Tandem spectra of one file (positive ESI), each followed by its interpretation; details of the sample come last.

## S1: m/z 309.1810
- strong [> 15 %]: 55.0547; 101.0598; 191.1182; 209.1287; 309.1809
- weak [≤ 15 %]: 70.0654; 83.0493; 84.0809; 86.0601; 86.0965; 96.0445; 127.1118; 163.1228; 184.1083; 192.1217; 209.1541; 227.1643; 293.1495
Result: Composition C16H25N2O4+; not identified further. Estimated probability 0.98. RT 1.8 min.
Fragment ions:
- 55.0547: C4H7+
- 70.0654: C4H8N+
- 83.0493: C5H7O+
- 84.0809: C5H10N+
- 86.0601: C4H8NO+
- 86.0965: C5H12N+
- 96.0445: C5H6NO+
- 101.0598: C5H9O2+
- 127.1118: C8H15O+
- 163.1228: C10H15N2+
- 191.1182: C11H15N2O+
- 209.1287: C11H17N2O2+
- 209.1541: C13H21O2+
- 227.1643: C13H23O3+ (C3H2N2O lost)
- 293.1495: C15H21N2O4+ (CH4 lost)
- 309.1809: C16H25N2O4+ precursor

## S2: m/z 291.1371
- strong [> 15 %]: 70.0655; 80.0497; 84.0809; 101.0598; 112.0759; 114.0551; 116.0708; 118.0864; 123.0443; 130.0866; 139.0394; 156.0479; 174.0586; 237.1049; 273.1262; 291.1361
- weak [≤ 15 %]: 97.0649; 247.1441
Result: Ion C12H23N2O4S+; neutral C12H22N2O4S, RDBE 3; structure open. RT 2.1 min.
Fragment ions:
- 70.0655: C4H8N+
- 80.0497: C5H6N+
- 84.0809: C5H10N+
- 97.0649: C6H9O+
- 101.0598: C5H9O2+
- 112.0759: C6H10NO+
- 114.0551: C5H8NO2+
- 116.0708: C5H10NO2+
- 118.0864: C5H12NO2+
- 123.0443: C7H7O2+
- 130.0866: C6H12NO2+
- 139.0394: C7H7O3+
- 156.0479: C7H10NOS+
- 174.0586: C7H12NO2S+
- 237.1049: C12H17N2OS+ (3 H2O lost)
- 273.1262: C12H21N2O3S+ (H2O lost)
- 291.1361: C12H23N2O4S+ precursor

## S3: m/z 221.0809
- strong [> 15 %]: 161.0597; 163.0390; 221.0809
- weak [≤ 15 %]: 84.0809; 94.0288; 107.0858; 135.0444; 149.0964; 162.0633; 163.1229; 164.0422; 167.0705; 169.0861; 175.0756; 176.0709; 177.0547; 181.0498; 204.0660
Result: Composition C12H13O4+; not identified further. Estimated probability 1.00. RT 1.9 min.
Fragment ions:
- 107.0858: C8H11+
- 135.0444: C8H7O2+ (C4H6O2 lost)
- 161.0597: C10H9O2+ (C2H4O2 lost)
- 163.0390: C9H7O3+ (C3H6O lost)
- 167.0705: C9H11O3+ (C3H2O lost)
- 175.0756: C11H11O2+ (CH2O2 lost)
- 177.0547: C10H9O3+ (C2H4O lost)
- 181.0498: C9H9O4+ (C3H4 lost)
- 221.0809: C12H13O4+ precursor

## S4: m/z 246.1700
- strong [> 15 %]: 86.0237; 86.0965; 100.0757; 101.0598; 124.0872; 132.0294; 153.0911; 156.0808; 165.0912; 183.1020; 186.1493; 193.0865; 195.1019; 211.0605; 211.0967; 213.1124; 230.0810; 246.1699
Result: Composition C12H24NO4+; not identified further. Estimated probability 0.98. RT 2.0 min.
Fragment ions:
- 86.0237: C3H4NO2+
- 86.0965: C5H12N+
- 100.0757: C5H10NO+
- 101.0598: C5H9O2+
- 132.0294: C4H6NO4+
- 153.0911: C9H13O2+ (C3H11NO2 lost)
- 165.0912: C10H13O2+ (C2H11NO2 lost)
- 183.1020: C10H15O3+ (C2H9NO lost)
- 186.1493: C10H20NO2+ (C2H4O2 lost)
- 246.1699: C12H24NO4+ precursor

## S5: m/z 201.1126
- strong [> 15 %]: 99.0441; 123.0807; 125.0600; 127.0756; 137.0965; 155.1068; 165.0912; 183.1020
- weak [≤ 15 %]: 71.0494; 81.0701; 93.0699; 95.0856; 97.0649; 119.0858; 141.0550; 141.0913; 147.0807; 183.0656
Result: C10H17O4+; most likely C10H16O4 as [M+H]+. No structure assigned. Estimated probability 0.90. RT 1.7 min.
Possible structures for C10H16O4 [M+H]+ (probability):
- 6,9-dioxo-decanoic acid, CC(=O)CCC(=O)CCCCC(=O)O 31%
- not listed 69%
Fragment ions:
- 71.0494: C4H7O+
- 81.0701: C6H9+
- 93.0699: C7H9+
- 95.0856: C7H11+
- 97.0649: C6H9O+
- 99.0441: C5H7O2+
- 119.0858: C9H11+ (CH6O4 lost)
- 123.0807: C8H11O+ (C2H6O3 lost)
- 125.0600: C7H9O2+ (C3H8O2 lost)
- 127.0756: C7H11O2+ (C3H6O2 lost)
- 137.0965: C9H13O+ (CH2O2 + H2O lost)
- 141.0550: C7H9O3+ (C3H8O lost)
- 141.0913: C8H13O2+ (C2H4O2 lost)
- 147.0807: C10H11O+ (3 H2O lost)
- 155.1068: C9H15O2+ (CH2O2 lost)
- 165.0912: C10H13O2+ (2 H2O lost)
- 183.1020: C10H15O3+ (H2O lost)

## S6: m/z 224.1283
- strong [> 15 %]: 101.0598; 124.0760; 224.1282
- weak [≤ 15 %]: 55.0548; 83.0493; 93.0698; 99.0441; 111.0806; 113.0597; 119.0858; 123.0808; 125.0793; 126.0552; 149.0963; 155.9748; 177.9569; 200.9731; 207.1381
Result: Composition C12H18NO3+; not identified further. Estimated probability 0.91. RT 1.6 min.
Fragment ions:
- 55.0548: C4H7+
- 83.0493: C5H7O+
- 93.0698: C7H9+
- 99.0441: C5H7O2+
- 101.0598: C5H9O2+
- 111.0806: C7H11O+
- 113.0597: C6H9O2+
- 119.0858: C9H11+
- 123.0808: C8H11O+
- 124.0760: C7H10NO+
- 126.0552: C6H8NO2+ (C6H10O lost)
- 149.0963: C10H13O+ (C2H5NO2 lost)
- 224.1282: C12H18NO3+ precursor

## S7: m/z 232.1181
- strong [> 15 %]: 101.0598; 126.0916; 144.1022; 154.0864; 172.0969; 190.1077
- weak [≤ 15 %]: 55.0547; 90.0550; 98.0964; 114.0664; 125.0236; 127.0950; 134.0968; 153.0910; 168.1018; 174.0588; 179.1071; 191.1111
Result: Composition C10H18NO5+; not identified further. Likely class: Carboxylic acids and derivatives. Estimated probability 1.00. RT 2.0 min.
Fragment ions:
- 55.0547: C4H7+
- 90.0550: C3H8NO2+
- 98.0964: C6H12N+
- 101.0598: C5H9O2+
- 125.0236: C6H5O3+
- 126.0916: C7H12NO+
- 134.0968: C9H12N+ (CH6O5 lost)
- 144.1022: C7H14NO2+ (C3H4O3 lost)
- 153.0910: C9H13O2+ (CH5NO3 lost)
- 154.0864: C8H12NO2+ (C2H6O3 lost)
- 168.1018: C9H14NO2+ (CH2O2 + H2O lost)
- 172.0969: C8H14NO3+ (C2H4O2 lost)
- 190.1077: C8H16NO4+ (C2H2O lost)

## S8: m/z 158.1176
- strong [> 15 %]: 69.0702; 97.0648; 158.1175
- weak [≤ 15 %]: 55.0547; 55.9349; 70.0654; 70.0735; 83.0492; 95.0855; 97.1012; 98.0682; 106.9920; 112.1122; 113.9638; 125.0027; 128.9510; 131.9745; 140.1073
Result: Composition C8H16NO2+; not identified further. Estimated probability 1.00. RT 2.1 min.
Fragment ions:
- 55.0547: C4H7+
- 69.0702: C5H9+ (C3H7NO2 lost)
- 70.0654: C4H8N+ (C4H8O2 lost)
- 95.0855: C7H11+ (CH5NO2 lost)
- 97.0648: C6H9O+ (C2H7NO lost)
- 97.1012: C7H13+ (CH3NO2 lost)
- 112.1122: C7H14N+ (CH2O2 lost)
- 140.1073: C8H14NO+ (H2O lost)
- 158.1175: C8H16NO2+ precursor

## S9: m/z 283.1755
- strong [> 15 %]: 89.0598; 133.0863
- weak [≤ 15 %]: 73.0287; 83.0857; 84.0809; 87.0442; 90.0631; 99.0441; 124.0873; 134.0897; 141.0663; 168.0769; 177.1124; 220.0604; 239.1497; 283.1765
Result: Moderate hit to Hexaethylene glycol, C(CO)OCCOCCOCCOCCOCCO; C12H26O7 as [M+H]+. The formula is firmer than the structure. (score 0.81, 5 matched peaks). RT 1.8 min.
Fragment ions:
- 87.0442: C4H7O2+
- 89.0598: C4H9O2+
- 133.0863: C6H13O3+
- 177.1124: C8H17O4+
- 239.1497: C10H23O6+ (C2H4O lost)
- 283.1765: C12H27O7+ precursor

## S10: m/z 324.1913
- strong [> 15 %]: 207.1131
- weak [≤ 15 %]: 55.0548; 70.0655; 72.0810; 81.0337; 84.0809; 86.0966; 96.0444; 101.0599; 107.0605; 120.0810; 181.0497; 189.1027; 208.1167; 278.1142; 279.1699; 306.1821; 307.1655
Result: Ion formula probably C16H26N3O4+. Estimated probability 0.79. RT 1.9 min.
Fragment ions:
- 70.0655: C4H8N+
- 72.0810: C4H10N+
- 81.0337: C5H5O+
- 84.0809: C5H10N+
- 86.0966: C5H12N+
- 96.0444: C5H6NO+
- 101.0599: C5H9O2+
- 107.0605: C6H7N2+
- 181.0497: C9H9O4+
- 189.1027: C11H13N2O+
- 207.1131: C11H15N2O2+
- 279.1699: C15H23N2O3+ (CH3NO lost)
- 306.1821: C16H24N3O3+ (H2O lost)

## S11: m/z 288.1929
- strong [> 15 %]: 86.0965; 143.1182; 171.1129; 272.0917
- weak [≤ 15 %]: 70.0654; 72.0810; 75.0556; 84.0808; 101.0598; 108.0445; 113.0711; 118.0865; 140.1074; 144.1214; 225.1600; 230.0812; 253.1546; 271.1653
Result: C13H26N3O4+; most likely C13H25N3O4 as [M+H]+. No structure assigned. Estimated probability 0.95. RT 2.0 min.
Possible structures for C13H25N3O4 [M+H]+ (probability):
- Gly-Ile-Val, CCC(C)C(NC(=O)CN)C(=O)NC(C(=O)O)C(C)C 10%
- not listed 90%
Fragment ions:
- 70.0654: C4H8N+
- 72.0810: C4H10N+
- 75.0556: C2H7N2O+
- 84.0808: C5H10N+
- 86.0965: C5H12N+
- 101.0598: C5H9O2+
- 108.0445: C6H6NO+
- 113.0711: C5H9N2O+
- 118.0865: C5H12NO2+
- 140.1074: C8H14NO+
- 143.1182: C7H15N2O+
- 171.1129: C8H15N2O2+
- 225.1600: C12H21N2O2+ (CH5NO2 lost)
- 253.1546: C13H21N2O3+ (H2O + NH3 lost)
- 271.1653: C13H23N2O4+ (NH3 lost)

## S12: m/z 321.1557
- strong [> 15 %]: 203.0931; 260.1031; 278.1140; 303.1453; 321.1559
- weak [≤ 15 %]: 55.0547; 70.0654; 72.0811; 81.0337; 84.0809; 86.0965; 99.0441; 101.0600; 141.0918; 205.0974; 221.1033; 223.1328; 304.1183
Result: C15H21N4O4+; most likely C15H20N4O4 as [M+H]+. No structure assigned. Estimated probability 0.81. RT 1.7 min.
Fragment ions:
- 55.0547: C4H7+
- 70.0654: C4H8N+
- 72.0811: C4H10N+
- 81.0337: C5H5O+
- 84.0809: C5H10N+
- 86.0965: C5H12N+
- 99.0441: C5H7O2+
- 101.0600: C5H9O2+
- 141.0918: C8H13O2+
- 203.0931: C10H11N4O+
- 221.1033: C10H13N4O2+
- 223.1328: C13H19O3+ (C2H2N4O lost)
- 260.1031: C13H14N3O3+ (C2H7NO lost)
- 278.1140: C13H16N3O4+ (C2H5N lost)
- 303.1453: C15H19N4O3+ (H2O lost)
- 321.1559: C15H21N4O4+ precursor

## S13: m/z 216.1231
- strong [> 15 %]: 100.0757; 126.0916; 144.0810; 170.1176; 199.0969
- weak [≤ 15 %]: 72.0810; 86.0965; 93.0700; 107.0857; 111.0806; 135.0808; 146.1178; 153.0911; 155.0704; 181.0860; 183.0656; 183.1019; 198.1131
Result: Composition C10H18NO4+; not identified further. Estimated probability 1.00. RT 2.0 min.
Fragment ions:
- 72.0810: C4H10N+
- 86.0965: C5H12N+
- 93.0700: C7H9+
- 100.0757: C5H10NO+
- 107.0857: C8H11+
- 111.0806: C7H11O+
- 126.0916: C7H12NO+ (C3H6O3 lost)
- 135.0808: C9H11O+ (CH7NO3 lost)
- 144.0810: C10H10N+ (H8O4 lost)
- 146.1178: C7H16NO2+ (C3H2O2 lost)
- 153.0911: C9H13O2+ (CH5NO2 lost)
- 155.0704: C8H11O3+ (C2H7NO lost)
- 170.1176: C9H16NO2+ (CH2O2 lost)
- 181.0860: C10H13O3+ (H2O + NH3 lost)
- 198.1131: C10H16NO3+ (H2O lost)
- 199.0969: C10H15O4+ (NH3 lost)

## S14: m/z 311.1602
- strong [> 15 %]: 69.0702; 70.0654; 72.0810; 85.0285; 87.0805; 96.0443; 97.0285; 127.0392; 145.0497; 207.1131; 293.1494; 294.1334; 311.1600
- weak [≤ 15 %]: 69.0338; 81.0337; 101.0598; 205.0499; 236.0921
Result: C15H23N2O5+; most likely C15H19NO5 as [M+NH4]+. No structure assigned. Estimated probability 0.84. RT 1.6 min.
Fragment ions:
- 69.0338: C4H5O+
- 69.0702: C5H9+
- 70.0654: C4H8N+
- 72.0810: C4H10N+
- 81.0337: C5H5O+
- 85.0285: C4H5O2+
- 87.0805: C5H11O+
- 96.0443: C5H6NO+
- 97.0285: C5H5O2+
- 101.0598: C5H9O2+
- 127.0392: C6H7O3+
- 145.0497: C6H9O4+
- 207.1131: C11H15N2O2+
- 236.0921: C12H14NO4+ (C3H9NO lost)
- 293.1494: C15H21N2O4+ (H2O lost)
- 294.1334: C15H20NO5+ (NH3 lost)
- 311.1600: C15H23N2O5+ precursor

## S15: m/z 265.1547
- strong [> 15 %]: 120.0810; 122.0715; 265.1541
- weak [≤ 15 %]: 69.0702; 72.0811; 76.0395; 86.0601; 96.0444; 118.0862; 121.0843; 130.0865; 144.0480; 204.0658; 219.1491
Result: Composition C14H21N2O3+; not identified further. Estimated probability 1.00. RT 1.6 min.
Fragment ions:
- 72.0811: C4H10N+
- 96.0444: C5H6NO+
- 120.0810: C8H10N+
- 265.1541: C14H21N2O3+ precursor

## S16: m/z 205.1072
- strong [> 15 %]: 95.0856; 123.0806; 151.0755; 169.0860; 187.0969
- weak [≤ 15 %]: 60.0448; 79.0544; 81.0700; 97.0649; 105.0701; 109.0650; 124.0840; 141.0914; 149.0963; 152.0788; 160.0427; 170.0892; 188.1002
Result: C9H17O5+; most likely C9H16O5 as [M+H]+. No structure assigned. Estimated probability 0.98. RT 1.8 min.
Fragment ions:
- 79.0544: C6H7+
- 81.0700: C6H9+
- 95.0856: C7H11+
- 105.0701: C8H9+
- 123.0806: C8H11O+ (CH6O4 lost)
- 141.0914: C8H13O2+ (CH2O2 + H2O lost)
- 151.0755: C9H11O2+ (3 H2O lost)
- 169.0860: C9H13O3+ (2 H2O lost)
- 187.0969: C9H15O4+ (H2O lost)

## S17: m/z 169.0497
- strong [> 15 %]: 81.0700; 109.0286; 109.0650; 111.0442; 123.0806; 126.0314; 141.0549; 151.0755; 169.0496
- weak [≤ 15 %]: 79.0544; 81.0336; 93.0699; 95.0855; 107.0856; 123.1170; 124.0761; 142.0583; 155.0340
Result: C8H9O4+; most likely C8H8O4 as [M+H]+. No structure assigned. Estimated probability 0.95. RT 2.0 min.
Possible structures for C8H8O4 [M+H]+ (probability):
- 2,6-Dimethoxyquinone, COC1=CC(=O)C=C(OC)C1=O 18%
- 2,5-Dimethoxy-1,4-benzoquinone, COC1=CC(=O)C(OC)=CC1=O 14%
- 4,5-dimethoxycyclohexa-3,5-diene-1,2-dione, COC1=CC(=O)C(=O)C=C1OC 5%
- 3,5-dimethoxycyclohexa-3,5-diene-1,2-dione, COC1=CC(=O)C(=O)C(OC)=C1 4%
- not listed 59%
Fragment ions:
- 79.0544: C6H7+ (C2H2O4 lost)
- 81.0336: C5H5O+ (C3H4O3 lost)
- 81.0700: C6H9+ (C2O4 lost)
- 109.0286: C6H5O2+ (C2H4O2 lost)
- 111.0442: C6H7O2+ (C2H2O2 lost)
- 126.0314: C6H6O3+•
- 141.0549: C7H9O3+ (CO lost)
- 155.0340: C7H7O4+ (CH2 lost)
- 169.0496: C8H9O4+ precursor

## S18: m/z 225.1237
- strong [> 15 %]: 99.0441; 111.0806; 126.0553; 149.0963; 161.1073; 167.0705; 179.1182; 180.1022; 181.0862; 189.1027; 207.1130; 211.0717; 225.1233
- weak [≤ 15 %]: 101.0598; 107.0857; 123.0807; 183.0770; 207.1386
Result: C11H17N2O3+; most likely C11H16N2O3 as [M+H]+. No structure assigned. Estimated probability 0.86. RT 2.2 min.
Fragment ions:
- 99.0441: C5H7O2+
- 101.0598: C5H9O2+
- 107.0857: C8H11+
- 111.0806: C7H11O+
- 123.0807: C8H11O+
- 126.0553: C6H8NO2+ (C5H9NO lost)
- 149.0963: C10H13O+ (CH4N2O2 lost)
- 161.1073: C10H13N2+ (CH2O2 + H2O lost)
- 167.0705: C9H11O3+ (C2H6N2 lost)
- 179.1182: C10H15N2O+ (CH2O2 lost)
- 180.1022: C10H14NO2+ (CH3NO lost)
- 181.0862: C10H13O3+ (CH4N2 lost)
- 183.0770: C8H11N2O3+ (C3H6 lost)
- 189.1027: C11H13N2O+ (2 H2O lost)
- 207.1130: C11H15N2O2+ (H2O lost)
- 225.1233: C11H17N2O3+ precursor

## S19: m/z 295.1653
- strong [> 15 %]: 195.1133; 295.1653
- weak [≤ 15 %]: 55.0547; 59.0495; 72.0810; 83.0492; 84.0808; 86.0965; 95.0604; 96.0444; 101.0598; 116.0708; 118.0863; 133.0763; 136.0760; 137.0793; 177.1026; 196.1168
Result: Composition C15H23N2O4+; not identified further. Estimated probability 1.00. RT 2.1 min.
Fragment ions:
- 55.0547: C4H7+
- 59.0495: C3H7O+
- 72.0810: C4H10N+
- 83.0492: C5H7O+
- 84.0808: C5H10N+
- 95.0604: C5H7N2+
- 96.0444: C5H6NO+
- 101.0598: C5H9O2+
- 116.0708: C5H10NO2+
- 118.0863: C5H12NO2+
- 133.0763: C8H9N2+
- 136.0760: C8H10NO+
- 177.1026: C10H13N2O+
- 195.1133: C10H15N2O2+
- 295.1653: C15H23N2O4+ precursor

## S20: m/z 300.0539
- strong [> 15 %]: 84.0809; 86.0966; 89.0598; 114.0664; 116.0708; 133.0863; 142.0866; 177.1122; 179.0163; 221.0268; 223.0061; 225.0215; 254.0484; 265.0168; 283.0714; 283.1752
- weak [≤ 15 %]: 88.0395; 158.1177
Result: Formula C12H13NO6S ([M+H]+), rings plus double bonds: 7. No structure assigned. RT 1.7 min.
Fragment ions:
- 84.0809: C5H10N+
- 88.0395: C3H6NO2+
- 89.0598: C4H9O2+
- 116.0708: C5H10NO2+
- 179.0163: C9H7O2S+
- 221.0268: C11H9O3S+ (CH5NO3 lost)
- 223.0061: C10H7O4S+ (C2H7NO2 lost)
- 225.0215: C10H9O4S+ (C2H5NO2 lost)
- 254.0484: C11H12NO4S+ (CH2O2 lost)
- 265.0168: C12H9O5S+ (H2O + NH3 lost)

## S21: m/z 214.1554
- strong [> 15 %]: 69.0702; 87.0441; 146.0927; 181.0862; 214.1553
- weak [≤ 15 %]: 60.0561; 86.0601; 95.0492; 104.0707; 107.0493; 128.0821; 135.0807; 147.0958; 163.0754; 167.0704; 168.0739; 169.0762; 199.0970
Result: C10H20N3O2+; most likely C10H19N3O2 as [M+H]+. No structure assigned. Estimated probability 0.95. RT 2.2 min.
Possible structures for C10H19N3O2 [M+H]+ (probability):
- CC(C)=CCNC(N)=NCCCC(=O)O 21%
- N-(3-carboxypropyl)-N-(3-methyl-2-butenyl) guanidine, CC(C)=CCN(CCCC(=O)O)C(=N)N 10%
- CC(C)=CCOC(=O)CCCN=C(N)N (in silico) 6%
- not listed 63%
Fragment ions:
- 69.0702: C5H9+
- 86.0601: C4H8NO+
- 87.0441: C4H7O2+
- 104.0707: C4H10NO2+
- 128.0821: C5H10N3O+ (C5H10O lost)
- 146.0927: C5H12N3O2+ (C5H8 lost)
- 214.1553: C10H20N3O2+ precursor

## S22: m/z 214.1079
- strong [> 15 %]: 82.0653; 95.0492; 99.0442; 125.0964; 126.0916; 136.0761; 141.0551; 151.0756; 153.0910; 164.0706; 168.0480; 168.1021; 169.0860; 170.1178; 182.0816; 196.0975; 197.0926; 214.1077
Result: Composition C10H16NO4+; not identified further. Estimated probability 1.00. RT 1.8 min.
Fragment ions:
- 82.0653: C5H8N+
- 95.0492: C6H7O+
- 99.0442: C5H7O2+
- 125.0964: C8H13O+ (C2H3NO3 lost)
- 126.0916: C7H12NO+ (C3H4O3 lost)
- 136.0761: C8H10NO+ (C2H6O3 lost)
- 141.0551: C7H9O3+ (C3H7NO lost)
- 151.0756: C9H11O2+ (CH5NO2 lost)
- 153.0910: C9H13O2+ (CH3NO2 lost)
- 164.0706: C9H10NO2+ (CH6O2 lost)
- 168.1021: C9H14NO2+ (CH2O2 lost)
- 169.0860: C9H13O3+ (CH3NO lost)
- 170.1178: C9H16NO2+ (CO2 lost)
- 182.0816: C9H12NO3+ (CH4O lost)
- 196.0975: C10H14NO3+ (H2O lost)
- 214.1077: C10H16NO4+ precursor

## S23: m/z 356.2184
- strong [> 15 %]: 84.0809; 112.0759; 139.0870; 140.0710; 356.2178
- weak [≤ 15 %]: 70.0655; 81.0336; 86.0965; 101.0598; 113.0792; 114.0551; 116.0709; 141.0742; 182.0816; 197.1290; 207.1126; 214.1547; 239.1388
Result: C17H30N3O5+; most likely C17H29N3O5 as [M+H]+. No structure assigned. Estimated probability 0.95. RT 1.8 min.
Fragment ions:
- 70.0655: C4H8N+
- 81.0336: C5H5O+
- 84.0809: C5H10N+
- 86.0965: C5H12N+
- 101.0598: C5H9O2+
- 112.0759: C6H10NO+
- 116.0709: C5H10NO2+
- 139.0870: C7H11N2O+
- 140.0710: C7H10NO2+
- 197.1290: C10H17N2O2+
- 356.2178: C17H30N3O5+ precursor

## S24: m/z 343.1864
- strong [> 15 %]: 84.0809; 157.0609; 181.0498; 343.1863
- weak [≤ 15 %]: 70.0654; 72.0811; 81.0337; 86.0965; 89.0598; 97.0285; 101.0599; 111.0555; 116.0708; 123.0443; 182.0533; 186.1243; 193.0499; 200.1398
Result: Ion formula probably C16H27N2O6+. Estimated probability 0.83. RT 2.1 min.
Fragment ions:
- 70.0654: C4H8N+
- 72.0811: C4H10N+
- 81.0337: C5H5O+
- 84.0809: C5H10N+
- 86.0965: C5H12N+
- 89.0598: C4H9O2+
- 97.0285: C5H5O2+
- 101.0599: C5H9O2+
- 111.0555: C5H7N2O+
- 116.0708: C5H10NO2+
- 123.0443: C7H7O2+
- 157.0609: C6H9N2O3+
- 181.0498: C9H9O4+
- 343.1863: C16H27N2O6+ precursor

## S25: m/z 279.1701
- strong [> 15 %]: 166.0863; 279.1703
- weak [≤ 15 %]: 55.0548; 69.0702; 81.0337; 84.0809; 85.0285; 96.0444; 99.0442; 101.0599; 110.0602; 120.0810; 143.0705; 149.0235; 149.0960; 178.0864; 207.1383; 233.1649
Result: Composition C15H23N2O3+; not identified further. Likely class: Carboxylic acids and derivatives. Estimated probability 0.97. RT 1.7 min.
Fragment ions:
- 55.0548: C4H7+
- 69.0702: C5H9+
- 81.0337: C5H5O+
- 84.0809: C5H10N+
- 85.0285: C4H5O2+
- 96.0444: C5H6NO+
- 99.0442: C5H7O2+
- 101.0599: C5H9O2+
- 110.0602: C6H8NO+
- 120.0810: C8H10N+
- 143.0705: C7H11O3+
- 149.0235: C8H5O3+
- 149.0960: C10H13O+
- 166.0863: C9H12NO2+
- 178.0864: C10H12NO2+
- 207.1383: C13H19O2+ (C2H4N2O lost)
- 233.1649: C14H21N2O+ (CH2O2 lost)
- 279.1703: C15H23N2O3+ precursor

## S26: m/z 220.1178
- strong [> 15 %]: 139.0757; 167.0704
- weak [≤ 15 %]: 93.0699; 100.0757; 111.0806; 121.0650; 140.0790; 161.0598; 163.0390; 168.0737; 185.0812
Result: C9H18NO5+; most likely C9H14O5 as [M+NH4]+. No structure assigned. Estimated probability 0.99. RT 2.0 min.
Possible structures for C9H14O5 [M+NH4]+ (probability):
- 4-oxononanedioic acid, O=C(O)CCCCC(=O)CCC(=O)O 5%
- 5-oxononanedioic acid, O=C(O)CCCC(=O)CCCC(=O)O 5%
- not listed 90%
Fragment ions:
- 93.0699: C7H9+
- 111.0806: C7H11O+
- 139.0757: C8H11O2+ (CH7NO3 lost)
- 167.0704: C9H11O3+ (2 H2O + NH3 lost)
- 185.0812: C9H13O4+ (H2O + NH3 lost)

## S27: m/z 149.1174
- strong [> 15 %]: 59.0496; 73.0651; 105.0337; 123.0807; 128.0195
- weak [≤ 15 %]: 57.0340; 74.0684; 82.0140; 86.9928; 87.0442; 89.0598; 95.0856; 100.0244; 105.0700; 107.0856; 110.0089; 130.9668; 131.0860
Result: C7H17O3+; most likely C7H16O3 as [M+H]+. No structure assigned. Likely class: Organooxygen compounds. Estimated probability 0.96. RT 1.7 min.
Fragment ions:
- 59.0496: C3H7O+ (C4H10O2 lost)
- 73.0651: C4H9O+ (C3H8O2 lost)
- 87.0442: C4H7O2+ (C3H10O lost)
- 89.0598: C4H9O2+ (C3H8O lost)

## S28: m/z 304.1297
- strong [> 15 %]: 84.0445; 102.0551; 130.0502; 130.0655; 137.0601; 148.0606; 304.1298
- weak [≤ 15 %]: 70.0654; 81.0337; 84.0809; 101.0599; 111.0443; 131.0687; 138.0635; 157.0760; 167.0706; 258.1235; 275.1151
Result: C15H18N3O4+; most likely C15H17N3O4 as [M+H]+. No structure assigned. Estimated probability 0.82. RT 2.0 min.
Possible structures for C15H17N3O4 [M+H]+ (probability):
- indol-3-ylacetylglutamine, NC(=O)CCC(NC(=O)Cc1c[nH]c2ccccc12)C(=O)O 38%
- NC(=O)CCC(NC(=O)Cc1cc2ccccc2[nH]1)C(=O)O 6%
- not listed 56%
Fragment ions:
- 70.0654: C4H8N+
- 81.0337: C5H5O+
- 84.0445: C4H6NO+
- 84.0809: C5H10N+
- 101.0599: C5H9O2+
- 102.0551: C4H8NO2+
- 111.0443: C6H7O2+
- 130.0502: C5H8NO3+
- 130.0655: C9H8N+
- 137.0601: C8H9O2+
- 148.0606: C5H10NO4+
- 157.0760: C10H9N2+
- 167.0706: C9H11O3+
- 258.1235: C14H16N3O2+ (CH2O2 lost)
- 304.1298: C15H18N3O4+ precursor

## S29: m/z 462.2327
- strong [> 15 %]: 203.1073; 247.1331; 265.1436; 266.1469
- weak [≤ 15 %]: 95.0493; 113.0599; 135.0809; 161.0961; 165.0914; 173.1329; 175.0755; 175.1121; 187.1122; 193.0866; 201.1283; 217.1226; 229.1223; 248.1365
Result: C21H36NO10+; most likely C21H32O10 as [M+NH4]+. No structure assigned. Estimated probability 0.99. RT 1.8 min.
Possible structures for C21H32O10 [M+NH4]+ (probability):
- dihydrophaseic acid 4-O-glucoside, CC(C=CC1(O)C2(C)COC1(C)CC(OC1OC(CO)C(O)C(O)C1O)C2)=CC(=O)O 28%
- CC1C2(OC3OC(CO)C(O)C(O)C3O)CC34CC(=O)OC3(CC(O)C4C)C1(C)CO2 5%
- not listed 67%
Fragment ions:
- 95.0493: C6H7O+
- 113.0599: C6H9O2+
- 135.0809: C9H11O+
- 161.0961: C11H13O+
- 165.0914: C10H13O2+
- 173.1329: C13H17+
- 175.0755: C11H11O2+
- 175.1121: C12H15O+
- 187.1122: C13H15O+
- 193.0866: C11H13O3+
- 201.1283: C14H17O+
- 203.1073: C13H15O2+
- 217.1226: C14H17O2+
- 229.1223: C15H17O2+
- 247.1331: C15H19O3+
- 265.1436: C15H21O4+

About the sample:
Species: Homo sapiens
MS platform: Q Exactive
Study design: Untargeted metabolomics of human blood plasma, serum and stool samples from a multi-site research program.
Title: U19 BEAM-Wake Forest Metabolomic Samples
